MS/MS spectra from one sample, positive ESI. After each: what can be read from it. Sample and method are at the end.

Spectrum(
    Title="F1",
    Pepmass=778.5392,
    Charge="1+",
    ions=[(60.0407, 1), (60.0805, 4), (74.0964, 2), (86.0963, 21, "C5H12N+"), (98.9840, 1), (104.1074, 2), (124.9998, 13, "C2H6O4P+"), (136.0165, 1), (174.9812, 1), (184.0735, 100, "C5H15NO4P+"), (213.0685, 1), (221.0001, 1), (288.7226, 1), (309.7964, 1), (321.1689, 1), (398.1795, 1), (445.6622, 1), (566.6116, 1), (615.1377, 1), (768.2580, 1), (770.9362, 2)]
)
PC 36:6, C44H76NO8P, [M+H]+; phosphatidylcholine by its class-specific fragments. Retention 1408 s.

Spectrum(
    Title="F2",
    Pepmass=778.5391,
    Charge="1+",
    ions=[(52.9023, 2), (60.0802, 3), (74.0961, 3), (86.0962, 25, "C5H12N+"), (95.1137, 2), (104.1067, 2), (124.9998, 16, "C2H6O4P+"), (142.9680, 2), (184.0733, 100, "C5H15NO4P+"), (202.8296, 2), (208.1141, 2), (326.2562, 2), (396.8194, 2), (422.1391, 2), (477.7163, 2), (496.4202, 2), (511.6683, 2), (703.9120, 2)]
)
Fragments are those of a phosphatidylcholine. Mass fits PC 36:6, C44H76NO8P, as [M+H]+. Retention 1416 s.

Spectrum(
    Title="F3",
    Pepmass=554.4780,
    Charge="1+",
    ions=[(67.0540, 7, "C5H7+"), (69.0696, 14, "C5H9+"), (71.0853, 6, "C5H11+"), (76.0391, 100, "C2H6NO2+"), (79.0543, 4, "C6H7+"), (81.0696, 17, "C6H9+"), (83.0854, 22, "C6H11+"), (85.1013, 5, "C6H13+"), (93.0695, 8, "C7H9+"), (95.0853, 20, "C7H11+"), (97.0648, 8, "C6H9O+"), (97.1010, 27, "C7H13+"), (107.0853, 10, "C8H11+"), (109.1010, 15, "C8H13+"), (111.0806, 6, "C7H11O+"), (111.1167, 12, "C8H15+"), (121.1011, 36, "C9H13+"), (123.1169, 12, "C9H15+"), (135.1168, 33, "C10H15+"), (137.1326, 12, "C10H17+"), (149.1325, 17, "C11H17+"), (163.1487, 6, "C12H19+"), (219.2109, 33, "C16H27+"), (237.2215, 40, "C16H29O+"), (252.2336, 5), (266.2476, 10, "C17H32NO+"), (284.2978, 5), (312.2535, 29, "C18H34NO3+")]
)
The ion is C33H64NO5+. Class: Carboxylic acids and derivatives. Retention 1446 s.

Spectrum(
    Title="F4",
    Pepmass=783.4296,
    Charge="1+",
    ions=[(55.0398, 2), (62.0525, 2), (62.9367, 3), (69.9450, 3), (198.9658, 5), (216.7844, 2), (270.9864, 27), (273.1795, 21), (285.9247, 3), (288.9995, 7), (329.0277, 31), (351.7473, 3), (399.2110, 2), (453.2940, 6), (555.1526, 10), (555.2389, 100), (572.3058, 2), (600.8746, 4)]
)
No annotation. Retention 1458 s.

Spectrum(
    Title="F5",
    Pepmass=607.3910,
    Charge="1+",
    ions=[(71.0834, 5), (71.0875, 4), (161.1348, 1), (251.0471, 8, "C12H12O4P+"), (321.1249, 4, "C17H22O4P+"), (327.0781, 60, "C18H16O4P+"), (397.1563, 100, "C23H26O4P+"), (467.2345, 77, "C28H36O4P+"), (537.3127, 24, "C33H46O4P+ (loss of C5H10)")]
)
Likely formula C38H55O4P ([M+H]+, ion C38H56O4P+). Class: Organic phosphoric acids and derivatives. Retention 1464 s.
Structure candidates for C38H55O4P [M+H]+, most likely first: CCC(C)(C)c1ccc(OP(=O)(Oc2ccccc2)Oc2ccc(C(C)(C)CC)cc2C(C)(C)CC)c(C(C)(C)CC)c1 (in silico), p=11%; CCC(C)(C)c1ccc(OP(=O)(Oc2ccc(C(C)(C)CC)cc2)Oc2ccc(C(C)(C)CC)cc2C(C)(C)CC)cc1 (in silico), p=5%; something else, p=84%

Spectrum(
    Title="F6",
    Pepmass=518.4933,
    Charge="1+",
    ions=[(82.0647, 1), (95.0853, 1), (252.2686, 14, "C17H34N+"), (264.2686, 100, "C18H34N+"), (282.2792, 11, "C18H36NO+")]
)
Lipid: Cer 18:1;O2/16:1 (C34H65NO3, [M+H-H2O]+). Double-bond positions are not determined. Retention 1470 s.

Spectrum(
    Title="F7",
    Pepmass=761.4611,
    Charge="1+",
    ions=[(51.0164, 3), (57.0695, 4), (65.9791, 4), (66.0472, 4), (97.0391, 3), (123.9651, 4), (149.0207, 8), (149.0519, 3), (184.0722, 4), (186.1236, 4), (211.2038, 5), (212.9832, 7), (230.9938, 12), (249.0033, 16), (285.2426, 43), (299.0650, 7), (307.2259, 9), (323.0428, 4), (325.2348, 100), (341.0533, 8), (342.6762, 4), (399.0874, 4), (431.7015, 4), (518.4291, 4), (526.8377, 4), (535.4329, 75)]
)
No annotation. Retention 1477 s.

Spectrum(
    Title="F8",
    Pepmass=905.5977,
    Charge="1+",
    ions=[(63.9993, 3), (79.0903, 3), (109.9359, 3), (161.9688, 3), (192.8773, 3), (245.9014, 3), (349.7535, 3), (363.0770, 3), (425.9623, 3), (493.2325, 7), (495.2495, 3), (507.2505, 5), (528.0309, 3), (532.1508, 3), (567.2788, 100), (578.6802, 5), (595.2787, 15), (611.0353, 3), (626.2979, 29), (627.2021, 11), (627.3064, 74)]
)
Unassigned. Retention 1479 s.

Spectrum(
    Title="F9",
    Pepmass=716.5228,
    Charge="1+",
    ions=[(67.0539, 33, "C5H7+"), (69.0696, 53, "C5H9+"), (81.0697, 83, "C6H9+"), (83.0854, 65, "C6H11+"), (93.0698, 30, "C7H9+"), (95.0853, 100, "C7H11+"), (97.1010, 68, "C7H13+"), (107.0849, 25, "C8H11+"), (109.1010, 54, "C8H13+"), (111.1165, 45, "C8H15+"), (113.0965, 12, "C7H13O+"), (121.1012, 97, "C9H13+"), (123.1166, 40, "C9H15+"), (135.1167, 80, "C10H15+"), (137.1329, 25, "C10H17+"), (149.1323, 38, "C11H17+"), (163.1486, 18, "C12H19+"), (177.1639, 12, "C13H21+"), (184.0732, 60, "C5H15NO4P+"), (219.2119, 12), (237.2211, 34, "C16H29O+"), (247.2441, 18), (265.2512, 31), (280.2632, 46, "C18H34NO+"), (308.2980, 21), (311.2575, 23, "C19H35O3+"), (339.2936, 21), (575.5253, 29)]
)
The ion is C39H75NO8P+. Class: Glycerophospholipids. Retention 1487 s.

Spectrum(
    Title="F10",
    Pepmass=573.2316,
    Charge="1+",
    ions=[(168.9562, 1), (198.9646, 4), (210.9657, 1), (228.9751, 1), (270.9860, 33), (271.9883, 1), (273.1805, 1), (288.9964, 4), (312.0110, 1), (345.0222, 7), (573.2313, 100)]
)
No annotation. Retention 1488 s.

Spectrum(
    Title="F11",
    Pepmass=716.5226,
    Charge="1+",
    ions=[(67.0539, 34, "C5H7+"), (69.0696, 49, "C5H9+"), (79.0540, 13, "C6H7+"), (81.0697, 87, "C6H9+"), (83.0853, 62, "C6H11+"), (93.0695, 25, "C7H9+"), (95.0853, 100, "C7H11+"), (97.1010, 68, "C7H13+"), (107.0856, 26, "C8H11+"), (109.1010, 56, "C8H13+"), (111.1168, 25, "C8H15+"), (121.1011, 74, "C9H13+"), (123.1168, 28, "C9H15+"), (135.1169, 62, "C10H15+"), (137.1322, 23, "C10H17+"), (149.1327, 36, "C11H17+"), (151.1480, 12, "C11H19+"), (163.1476, 15, "C12H19+"), (184.0737, 32, "C5H15NO4P+"), (219.2096, 17), (237.2200, 27), (247.2416, 12, "C18H31+"), (265.2523, 25, "C18H33O+"), (280.2634, 41, "C18H34NO+"), (308.2966, 15), (311.2594, 21), (339.2903, 27), (575.5207, 31)]
)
Likely formula C39H74NO8P ([M+H]+, ion C39H75NO8P+). Class: Glycerophospholipids. Retention 1488 s.

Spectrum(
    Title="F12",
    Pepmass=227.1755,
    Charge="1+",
    ions=[(71.0865, 1), (79.0543, 1), (83.0857, 4, "C6H11+"), (86.0970, 1), (96.0813, 4), (100.1120, 100, "C6H14N+"), (114.0913, 6, "C6H12NO+"), (117.1391, 2), (162.1046, 1), (171.1180, 2), (199.1121, 2), (209.1649, 41, "C12H21N2O+ (loss of H2O)"), (227.1758, 80, "precursor")]
)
The ion is C12H23N2O2+. Retention 1504 s.

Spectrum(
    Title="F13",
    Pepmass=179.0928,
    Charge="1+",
    ions=[(95.0601, 12, "C5H7N2+ (loss of C3H4N2O)"), (97.0398, 1), (110.0715, 2), (119.0858, 1), (120.0555, 3), (133.1006, 3), (137.0821, 100, "C6H9N4+ (loss of C2H2O)"), (151.0750, 1), (161.0822, 2), (161.0963, 2), (179.0926, 11, "precursor")]
)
The ion is C8H11N4O+. Retention 1506 s.

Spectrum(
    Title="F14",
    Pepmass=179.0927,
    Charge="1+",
    ions=[(68.0494, 1), (95.0602, 11, "C5H7N2+ (loss of C3H4N2O)"), (96.0565, 1), (97.0401, 1), (105.0699, 1), (107.0862, 2), (110.0719, 2), (120.0564, 3), (133.1010, 3), (137.0822, 100, "C6H9N4+ (loss of C2H2O)"), (138.0665, 1), (151.0762, 1), (151.1123, 1), (161.0597, 1), (161.0828, 3), (161.0968, 3), (179.0929, 13, "precursor")]
)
Likely formula C8H10N4O ([M+H]+, ion C8H11N4O+). Retention 1506 s.

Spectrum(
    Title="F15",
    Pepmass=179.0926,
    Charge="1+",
    ions=[(95.0602, 11, "C5H7N2+ (loss of C3H4N2O)"), (110.0711, 2), (120.0555, 2), (133.1010, 2), (137.0821, 100, "C6H9N4+ (loss of C2H2O)"), (161.0825, 2), (161.0964, 1), (179.0930, 12, "precursor")]
)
The ion is C8H11N4O+. Retention 1515 s.

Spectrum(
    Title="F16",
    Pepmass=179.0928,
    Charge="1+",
    ions=[(95.0602, 13, "C5H7N2+ (loss of C3H4N2O)"), (96.0557, 1), (97.0400, 1), (107.0861, 1), (110.0712, 2), (119.0857, 2), (120.0560, 3), (133.1011, 3), (137.0821, 100, "C6H9N4+ (loss of C2H2O)"), (151.0760, 2), (161.0826, 2), (161.0964, 2), (179.0925, 12, "precursor")]
)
The ion is C8H11N4O+. Retention 1516 s.

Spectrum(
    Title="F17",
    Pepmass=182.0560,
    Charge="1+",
    ions=[(63.0533, 10), (96.0967, 10), (100.1121, 19), (107.0366, 11, "C6H5NO+•"), (108.0676, 12, "C6H8N2+•"), (109.0518, 38, "C6H7NO+•"), (112.9670, 9), (115.9617, 11), (118.0407, 18, "C6H4N3+ (loss of CH2O2 + H2O)"), (119.0483, 20, "C6H5N3+•"), (132.0683, 11), (136.0510, 12, "C6H6N3O+ (loss of CH2O2)"), (137.0345, 100, "C6H5N2O2+ (loss of CH3NO)"), (137.0590, 23, "C6H7N3O+•"), (140.0576, 44, "C6H8N2O2+•"), (146.1362, 13), (154.0613, 25, "C6H8N3O2+ (loss of CO)"), (155.0455, 10, "C6H7N2O3+ (loss of HCN)")]
)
Likely formula C7H7N3O3 ([M+H]+, ion C7H8N3O3+). Class: Benzene and substituted derivatives. Retention 1517 s.
Structure candidates for C7H7N3O3 [M+H]+, most likely first: N-(4-nitroanilino)formamide, O=CNNc1ccc([N+](=O)[O-])cc1, p=7%; N-(2-nitroanilino)formamide, O=CNNc1ccccc1[N+](=O)[O-], p=5%; something else, p=88%

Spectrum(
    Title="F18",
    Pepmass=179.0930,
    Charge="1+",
    ions=[(68.0494, 2), (95.0602, 12, "C5H7N2+ (loss of C3H4N2O)"), (110.0716, 1), (120.0557, 2), (133.1008, 1), (137.0822, 100, "C6H9N4+ (loss of C2H2O)"), (161.0816, 2), (161.0957, 1), (179.0919, 11, "precursor")]
)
The ion is C8H11N4O+. Retention 1525 s.

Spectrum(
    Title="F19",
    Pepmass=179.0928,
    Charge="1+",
    ions=[(68.0496, 1), (95.0603, 13, "C5H7N2+ (loss of C3H4N2O)"), (110.0713, 2), (120.0555, 3), (133.1020, 1), (137.0823, 100, "C6H9N4+ (loss of C2H2O)"), (161.0828, 2), (179.0934, 13, "precursor")]
)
The ion is C8H11N4O+. Retention 1527 s.

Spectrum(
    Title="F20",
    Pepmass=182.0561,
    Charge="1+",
    ions=[(60.9514, 6), (62.0157, 6), (70.9403, 7), (94.0603, 7), (100.9719, 8), (106.0288, 7, "C6H4NO+ (loss of CH4N2O2)"), (108.0685, 18, "C6H8N2+•"), (109.0408, 7), (109.0521, 36, "C6H7NO+•"), (109.0740, 6), (118.0399, 32, "C6H4N3+ (loss of CH2O2 + H2O)"), (119.0486, 20, "C6H5N3+•"), (121.0060, 7), (137.0346, 100, "C6H5N2O2+ (loss of CH3NO)"), (137.0594, 8), (140.0580, 34, "C6H8N2O2+•"), (154.0608, 29, "C6H8N3O2+ (loss of CO)"), (155.0457, 14, "C6H7N2O3+ (loss of HCN)"), (167.0865, 13)]
)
Likely formula C7H7N3O3 ([M+H]+, ion C7H8N3O3+). Class: Benzene and substituted derivatives. Retention 1527 s.
Structure candidates for C7H7N3O3 [M+H]+, most likely first: N-(4-nitroanilino)formamide, O=CNNc1ccc([N+](=O)[O-])cc1, p=7%; N-(2-nitroanilino)formamide, O=CNNc1ccccc1[N+](=O)[O-], p=5%; something else, p=88%

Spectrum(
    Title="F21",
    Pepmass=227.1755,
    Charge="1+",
    ions=[(83.0858, 3), (96.0808, 3), (100.1119, 100, "C6H14N+"), (114.0911, 6, "C6H12NO+"), (128.9166, 3), (171.0804, 4), (185.0974, 5), (199.1120, 6), (204.0328, 3), (209.1344, 3), (209.1649, 43, "C12H21N2O+ (loss of H2O)"), (227.1755, 84, "precursor")]
)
The ion is C12H23N2O2+. Retention 1529 s.

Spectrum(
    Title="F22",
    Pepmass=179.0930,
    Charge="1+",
    ions=[(95.0602, 12, "C5H7N2+ (loss of C3H4N2O)"), (107.0850, 1), (109.0638, 1), (110.0707, 2), (120.0554, 2), (121.0638, 1), (123.0441, 1), (133.1015, 3), (137.0823, 100, "C6H9N4+ (loss of C2H2O)"), (161.0591, 2), (161.0837, 3), (161.0941, 3)]
)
The ion is C8H11N4O+. Retention 1535 s.

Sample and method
Source given for the study: environmental samples
MS platform: Q Exactive
Preparation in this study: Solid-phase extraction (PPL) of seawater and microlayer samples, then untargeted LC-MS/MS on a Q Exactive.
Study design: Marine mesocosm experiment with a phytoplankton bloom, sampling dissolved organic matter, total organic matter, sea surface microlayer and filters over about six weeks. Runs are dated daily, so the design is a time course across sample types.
Setting: seaspray mesocosm
Material: total organic matter
Extract: solid-phase extraction (PPL)
Project: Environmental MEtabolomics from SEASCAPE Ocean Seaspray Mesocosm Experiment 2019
